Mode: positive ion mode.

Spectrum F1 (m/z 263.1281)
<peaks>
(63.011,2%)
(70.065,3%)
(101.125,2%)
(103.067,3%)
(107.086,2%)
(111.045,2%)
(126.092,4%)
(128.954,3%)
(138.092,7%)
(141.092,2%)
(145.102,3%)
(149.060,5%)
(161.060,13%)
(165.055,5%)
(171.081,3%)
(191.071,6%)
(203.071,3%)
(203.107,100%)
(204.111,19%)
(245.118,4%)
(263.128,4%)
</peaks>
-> Composition C15H19O4+; not identified further. Eluted at 3.3 min.
Peak assignments: 263.128 = precursor; 245.118 = C15H17O3+ loss of H2O; 203.107 = C13H15O2+ loss of C2H4O2; 191.071 = C11H11O3+ loss of C4H8O; 165.055 = C9H9O3+ loss of C6H10O; 161.060 = C10H9O2+; 149.060 = C9H9O2+

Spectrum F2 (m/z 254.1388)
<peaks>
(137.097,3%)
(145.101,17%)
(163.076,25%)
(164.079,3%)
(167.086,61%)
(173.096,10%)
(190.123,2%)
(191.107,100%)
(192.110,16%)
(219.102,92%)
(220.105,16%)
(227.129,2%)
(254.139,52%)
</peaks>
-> Composition C13H20NO4+; not identified further. Eluted at 3.5 min.
Peak assignments: 254.139 = precursor; 219.102 = C13H15O3+ loss of H2O + NH3; 191.107 = C12H15O2+ loss of CH5NO2; 173.096 = C12H13O+ loss of CH7NO3; 163.076 = C10H11O2+ loss of C3H9NO2; 145.101 = C11H13+

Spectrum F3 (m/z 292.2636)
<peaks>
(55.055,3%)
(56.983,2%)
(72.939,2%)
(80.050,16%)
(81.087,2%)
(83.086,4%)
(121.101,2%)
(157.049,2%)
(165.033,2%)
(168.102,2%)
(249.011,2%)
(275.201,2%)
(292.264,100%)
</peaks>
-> Composition C19H34NO+; not identified further. Eluted at 3.8 min.
Peak assignments: 292.264 = precursor; 121.101 = C9H13+; 83.086 = C6H11+; 80.050 = C5H6N+; 55.055 = C4H7+

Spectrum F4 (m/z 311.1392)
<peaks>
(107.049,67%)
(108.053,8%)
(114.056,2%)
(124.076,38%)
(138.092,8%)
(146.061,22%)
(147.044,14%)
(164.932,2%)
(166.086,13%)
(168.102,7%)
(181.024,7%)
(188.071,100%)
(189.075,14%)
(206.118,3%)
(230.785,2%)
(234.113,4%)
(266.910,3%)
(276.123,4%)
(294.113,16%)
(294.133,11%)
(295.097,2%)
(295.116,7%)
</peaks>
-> Ion C18H19N2O3+, likely [M+H]+ of C18H18N2O3; structure open. Eluted at 3.0 min.
Peak assignments: 294.113 = C18H16NO3+ loss of NH3; 234.113 = C13H16NO3+ loss of C5H3N; 188.071 = C11H10NO2+; 168.102 = C9H14NO2+; 166.086 = C9H12NO2+; 147.044 = C9H7O2+; 146.061 = C9H8NO+; 138.092 = C8H12NO+; 124.076 = C7H10NO+; 107.049 = C7H7O+

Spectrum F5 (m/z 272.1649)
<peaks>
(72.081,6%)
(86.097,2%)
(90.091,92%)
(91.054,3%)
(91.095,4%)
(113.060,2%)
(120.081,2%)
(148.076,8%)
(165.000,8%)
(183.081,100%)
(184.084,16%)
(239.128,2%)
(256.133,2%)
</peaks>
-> Ion C17H22NO2+, likely [M+H]+ of C17H21NO2; structure open. Class: Benzene and substituted derivatives. Eluted at 2.9 min.
Peak assignments: 183.081 = C13H11O+ loss of C4H11NO; 148.076 = C9H10NO+; 90.091 = C4H12NO+; 72.081 = C4H10N+
Structure candidates for C17H21NO2 [M+H]+, most likely first: CN(C)CCOC(c1ccccc1)c1ccccc1O (in silico), p=17%; not listed, p=83%

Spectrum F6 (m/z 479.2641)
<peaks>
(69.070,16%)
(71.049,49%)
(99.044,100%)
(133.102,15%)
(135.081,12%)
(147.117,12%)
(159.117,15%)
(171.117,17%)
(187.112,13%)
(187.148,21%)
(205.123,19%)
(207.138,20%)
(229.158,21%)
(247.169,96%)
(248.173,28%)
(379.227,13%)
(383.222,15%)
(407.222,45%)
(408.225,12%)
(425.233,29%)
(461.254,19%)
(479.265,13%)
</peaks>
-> Composition C26H39O8+; not identified further. Eluted at 3.6 min.
Peak assignments: 479.265 = precursor; 461.254 = C26H37O7+ loss of H2O; 425.233 = C26H33O5+ loss of 3 H2O; 407.222 = C26H31O4+ loss of H8O4; 383.222 = C24H31O4+ loss of C2H8O4; 379.227 = C25H31O3+; 247.169 = C16H23O2+; 229.158 = C16H21O+; 207.138 = C13H19O2+; 205.123 = C13H17O2+; 187.148 = C14H19+; 187.112 = C13H15O+; 171.117 = C13H15+; 159.117 = C12H15+; 147.117 = C11H15+; 135.081 = C9H11O+; 133.102 = C10H13+; 99.044 = C5H7O2+; 71.049 = C4H7O+; 69.070 = C5H9+

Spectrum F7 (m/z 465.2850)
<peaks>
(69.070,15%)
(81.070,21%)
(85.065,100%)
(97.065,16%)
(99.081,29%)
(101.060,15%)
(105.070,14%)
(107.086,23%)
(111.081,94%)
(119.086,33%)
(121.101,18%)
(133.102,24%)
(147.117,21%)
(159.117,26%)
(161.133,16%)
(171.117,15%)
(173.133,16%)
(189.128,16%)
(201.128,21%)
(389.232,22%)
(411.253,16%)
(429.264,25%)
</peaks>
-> Composition C26H41O7+; not identified further. Eluted at 3.5 min.
Peak assignments: 429.264 = C26H37O5+ loss of 2 H2O; 411.253 = C26H35O4+ loss of 3 H2O; 389.232 = C23H33O5+ loss of C3H8O2; 201.128 = C14H17O+; 189.128 = C13H17O+; 173.133 = C13H17+; 171.117 = C13H15+; 161.133 = C12H17+; 159.117 = C12H15+; 147.117 = C11H15+; 133.102 = C10H13+; 121.101 = C9H13+; 119.086 = C9H11+; 111.081 = C7H11O+; 107.086 = C8H11+; 105.070 = C8H9+; 101.060 = C5H9O2+; 99.081 = C6H11O+; 97.065 = C6H9O+; 85.065 = C5H9O+; 81.070 = C6H9+; 69.070 = C5H9+

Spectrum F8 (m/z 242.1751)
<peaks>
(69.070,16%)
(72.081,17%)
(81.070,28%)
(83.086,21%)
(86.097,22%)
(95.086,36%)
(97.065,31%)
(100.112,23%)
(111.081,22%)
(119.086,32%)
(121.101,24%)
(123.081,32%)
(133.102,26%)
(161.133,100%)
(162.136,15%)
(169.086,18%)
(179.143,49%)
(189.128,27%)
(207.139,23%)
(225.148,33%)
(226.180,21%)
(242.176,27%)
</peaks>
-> Composition C13H24NO3+; not identified further. Eluted at 3.5 min.
Peak assignments: 242.176 = precursor; 225.148 = C13H21O3+ loss of NH3; 207.139 = C13H19O2+ loss of H2O + NH3; 189.128 = C13H17O+ loss of 2 H2O + NH3; 179.143 = C12H19O+ loss of CH5NO2; 169.086 = C9H13O3+ loss of C4H11N; 161.133 = C12H17+ loss of CH7NO3; 133.102 = C10H13+; 123.081 = C8H11O+; 121.101 = C9H13+; 119.086 = C9H11+; 111.081 = C7H11O+; 97.065 = C6H9O+; 95.086 = C7H11+; 83.086 = C6H11+; 81.070 = C6H9+; 69.070 = C5H9+

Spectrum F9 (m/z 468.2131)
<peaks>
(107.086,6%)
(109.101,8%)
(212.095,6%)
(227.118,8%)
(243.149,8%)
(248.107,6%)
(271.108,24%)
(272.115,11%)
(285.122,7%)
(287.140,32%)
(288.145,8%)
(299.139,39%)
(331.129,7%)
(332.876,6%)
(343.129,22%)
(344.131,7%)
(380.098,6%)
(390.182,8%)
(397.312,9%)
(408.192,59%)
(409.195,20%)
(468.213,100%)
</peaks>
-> Ion C25H30N3O6+, likely [M+H]+ of C25H29N3O6; structure open. Eluted at 3.9 min.
Peak assignments: 468.213 = precursor; 408.192 = C23H26N3O4+ loss of C2H4O2; 390.182 = C23H24N3O3+ loss of C2H6O3; 343.129 = C18H19N2O5+; 331.129 = C17H19N2O5+; 299.139 = C17H19N2O3+; 287.140 = C16H19N2O3+; 271.108 = C15H15N2O3+; 248.107 = C17H14NO+; 243.149 = C15H19N2O+; 227.118 = C14H15N2O+; 109.101 = C8H13+; 107.086 = C8H11+
Structure candidates for C25H29N3O6 [M+H]+, most likely first: CCC1=C(C)C(=Cc2[nH]c(C=C3NC(=O)C(C)=C3CCC(=O)O)c(CCC(=O)O)c2C)NC1=O (in silico), p=10%; CCC1=C(C)C(=O)NC1=Cc1[nH]c(C=C2NC(=O)C(C)=C2CCC(=O)O)c(CCC(=O)O)c1C (in silico), p=3%; not listed, p=87%

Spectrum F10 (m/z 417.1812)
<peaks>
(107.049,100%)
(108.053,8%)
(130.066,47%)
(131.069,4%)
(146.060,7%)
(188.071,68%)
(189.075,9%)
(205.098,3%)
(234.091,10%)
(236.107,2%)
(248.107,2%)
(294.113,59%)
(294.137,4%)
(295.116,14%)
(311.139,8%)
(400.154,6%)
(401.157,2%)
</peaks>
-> Ion C25H25N2O4+, likely [M+H]+ of C25H24N2O4; structure open. Eluted at 3.2 min.
Peak assignments: 400.154 = C25H22NO4+ loss of NH3; 311.139 = C18H19N2O3+; 294.113 = C18H16NO3+; 234.091 = C16H12NO+; 188.071 = C11H10NO2+; 146.060 = C9H8NO+; 130.066 = C9H8N+; 107.049 = C7H7O+

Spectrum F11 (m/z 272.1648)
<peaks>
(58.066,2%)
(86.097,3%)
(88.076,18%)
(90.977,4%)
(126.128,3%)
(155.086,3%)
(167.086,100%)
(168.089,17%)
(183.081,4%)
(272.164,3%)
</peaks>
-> Level 3: C17H21NO2 | [M+H]+ | Diphenhydramine-N-oxide or isomer | C[N+](C)([O-])CCOC(c1ccccc1)c1ccccc1. Eluted at 3.5 min.
Peak assignments: 272.164 = precursor; 167.086 = C13H11+; 155.086 = C12H11+; 88.076 = C4H10NO+; 58.066 = C3H8N+

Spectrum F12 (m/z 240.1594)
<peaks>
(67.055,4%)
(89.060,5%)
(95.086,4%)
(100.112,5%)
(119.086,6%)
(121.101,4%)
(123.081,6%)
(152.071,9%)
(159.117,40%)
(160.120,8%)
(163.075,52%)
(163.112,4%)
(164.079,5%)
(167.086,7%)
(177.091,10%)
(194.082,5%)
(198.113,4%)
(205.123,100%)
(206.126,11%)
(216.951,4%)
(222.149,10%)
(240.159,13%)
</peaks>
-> Composition C13H22NO3+; not identified further. Class: Phenylpropanoic acids. Eluted at 3.4 min.
Peak assignments: 240.159 = precursor; 222.149 = C13H20NO2+ loss of H2O; 205.123 = C13H17O2+ loss of H2O + NH3; 177.091 = C11H13O2+ loss of C2H9NO; 163.075 = C10H11O2+ loss of C3H11NO; 159.117 = C12H15+ loss of CH7NO3; 152.071 = C8H10NO2+ loss of C5H12O; 123.081 = C8H11O+; 119.086 = C9H11+

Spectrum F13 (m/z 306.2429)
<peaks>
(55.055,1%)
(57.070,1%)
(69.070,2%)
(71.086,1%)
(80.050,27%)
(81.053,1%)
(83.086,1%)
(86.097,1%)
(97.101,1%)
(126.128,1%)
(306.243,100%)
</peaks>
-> Composition C19H32NO2+; not identified further. Eluted at 3.8 min.
Peak assignments: 306.243 = precursor; 83.086 = C6H11+; 80.050 = C5H6N+; 69.070 = C5H9+

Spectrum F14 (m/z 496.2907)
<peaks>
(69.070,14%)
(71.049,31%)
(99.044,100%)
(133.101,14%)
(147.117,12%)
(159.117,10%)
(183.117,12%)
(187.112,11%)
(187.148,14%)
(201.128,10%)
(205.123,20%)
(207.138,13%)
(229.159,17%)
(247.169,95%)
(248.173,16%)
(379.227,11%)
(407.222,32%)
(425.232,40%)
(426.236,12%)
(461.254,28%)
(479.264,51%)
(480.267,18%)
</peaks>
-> Ion C26H42NO8+, likely [M+NH4]+ of C26H38O8; structure open. Eluted at 3.6 min.
Peak assignments: 479.264 = C26H39O8+ loss of NH3; 461.254 = C26H37O7+ loss of H2O + NH3; 425.232 = C26H33O5+ loss of H9NO3; 407.222 = C26H31O4+ loss of H11NO4; 379.227 = C25H31O3+; 247.169 = C16H23O2+; 229.159 = C16H21O+; 207.138 = C13H19O2+; 205.123 = C13H17O2+; 201.128 = C14H17O+; 187.148 = C14H19+; 187.112 = C13H15O+; 183.117 = C14H15+; 159.117 = C12H15+; 147.117 = C11H15+; 133.101 = C10H13+; 99.044 = C5H7O2+; 71.049 = C4H7O+; 69.070 = C5H9+

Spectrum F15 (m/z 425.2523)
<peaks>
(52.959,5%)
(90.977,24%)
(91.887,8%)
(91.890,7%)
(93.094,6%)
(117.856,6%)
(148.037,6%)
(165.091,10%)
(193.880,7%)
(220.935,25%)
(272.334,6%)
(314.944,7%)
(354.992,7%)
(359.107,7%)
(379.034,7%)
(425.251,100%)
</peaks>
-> Unknown. Eluted at 3.6 min.

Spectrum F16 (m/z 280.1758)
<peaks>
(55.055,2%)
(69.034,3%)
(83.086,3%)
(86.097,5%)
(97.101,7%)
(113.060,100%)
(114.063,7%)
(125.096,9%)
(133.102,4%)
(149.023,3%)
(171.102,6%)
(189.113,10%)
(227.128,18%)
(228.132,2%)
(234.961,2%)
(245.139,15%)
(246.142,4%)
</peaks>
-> Ion C12H26NO6+, likely [M+NH4]+ of C12H22O6; structure open. Eluted at 2.9 min.
Peak assignments: 245.139 = C12H21O5+ loss of H2O + NH3; 227.128 = C12H19O4+ loss of 2 H2O + NH3; 189.113 = C9H17O4+ loss of C3H9NO2; 171.102 = C9H15O3+; 125.096 = C8H13O+; 113.060 = C6H9O2+; 97.101 = C7H13+

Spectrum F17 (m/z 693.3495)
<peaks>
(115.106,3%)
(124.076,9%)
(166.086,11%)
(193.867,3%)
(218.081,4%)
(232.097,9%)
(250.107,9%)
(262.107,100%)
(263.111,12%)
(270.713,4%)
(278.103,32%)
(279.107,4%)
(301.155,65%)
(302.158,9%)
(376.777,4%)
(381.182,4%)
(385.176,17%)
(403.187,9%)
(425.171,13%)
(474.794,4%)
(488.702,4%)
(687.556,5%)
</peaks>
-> No confident match or formula. Eluted at 3.9 min.

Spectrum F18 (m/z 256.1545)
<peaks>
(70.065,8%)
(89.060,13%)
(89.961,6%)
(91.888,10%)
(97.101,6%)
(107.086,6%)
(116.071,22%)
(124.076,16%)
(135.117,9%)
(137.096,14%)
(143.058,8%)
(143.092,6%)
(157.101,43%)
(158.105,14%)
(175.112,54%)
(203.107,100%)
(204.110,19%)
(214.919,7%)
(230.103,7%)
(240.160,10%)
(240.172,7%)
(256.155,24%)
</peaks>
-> Composition C13H22NO4+; not identified further. Eluted at 2.8 min.
Peak assignments: 256.155 = precursor; 203.107 = C13H15O2+ loss of 2 H2O + NH3; 175.112 = C12H15O+ loss of CH7NO3; 157.101 = C12H13+ loss of CH9NO4; 137.096 = C9H13O+; 135.117 = C10H15+; 107.086 = C8H11+; 97.101 = C7H13+; 89.060 = C4H9O2+

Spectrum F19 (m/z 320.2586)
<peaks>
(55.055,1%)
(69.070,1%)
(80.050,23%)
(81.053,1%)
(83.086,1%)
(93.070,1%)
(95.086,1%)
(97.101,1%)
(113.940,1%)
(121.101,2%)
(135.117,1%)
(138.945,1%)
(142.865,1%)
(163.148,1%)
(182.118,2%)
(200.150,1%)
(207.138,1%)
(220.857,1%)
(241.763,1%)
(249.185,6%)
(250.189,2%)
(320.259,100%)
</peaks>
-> Composition C20H34NO2+; not identified further. Eluted at 4.0 min.
Peak assignments: 320.259 = precursor; 249.185 = C16H25O2+ loss of C4H9N; 182.118 = C10H16NO2+; 135.117 = C10H15+; 121.101 = C9H13+; 95.086 = C7H11+; 93.070 = C7H9+; 80.050 = C5H6N+; 69.070 = C5H9+; 55.055 = C4H7+
Structure candidates for C20H34NO2 [M]+, most likely first: 15-pyridin-1-ium-1-ylpentadecanoic acid, O=C(O)CCCCCCCCCCCCCC[n+]1ccccc1, p=38%; not listed, p=62%

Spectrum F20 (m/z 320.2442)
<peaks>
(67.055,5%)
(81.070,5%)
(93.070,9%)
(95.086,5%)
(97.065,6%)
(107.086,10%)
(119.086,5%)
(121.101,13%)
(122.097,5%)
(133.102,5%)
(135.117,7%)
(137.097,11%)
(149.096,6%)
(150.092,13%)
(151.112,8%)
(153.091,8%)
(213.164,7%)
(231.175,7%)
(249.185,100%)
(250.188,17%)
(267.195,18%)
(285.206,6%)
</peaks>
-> Ion C16H34NO5+, likely [M+NH4]+ of C16H30O5; structure open. Eluted at 3.9 min.
Peak assignments: 285.206 = C16H29O4+ loss of H2O + NH3; 267.195 = C16H27O3+ loss of 2 H2O + NH3; 249.185 = C16H25O2+ loss of H9NO3; 231.175 = C16H23O+ loss of H11NO4; 153.091 = C9H13O2+; 151.112 = C10H15O+; 150.092 = C9H12NO+; 149.096 = C10H13O+; 137.097 = C9H13O+; 135.117 = C10H15+; 133.102 = C10H13+; 121.101 = C9H13+; 119.086 = C9H11+; 107.086 = C8H11+; 97.065 = C6H9O+; 95.086 = C7H11+; 93.070 = C7H9+; 81.070 = C6H9+; 67.055 = C5H7+
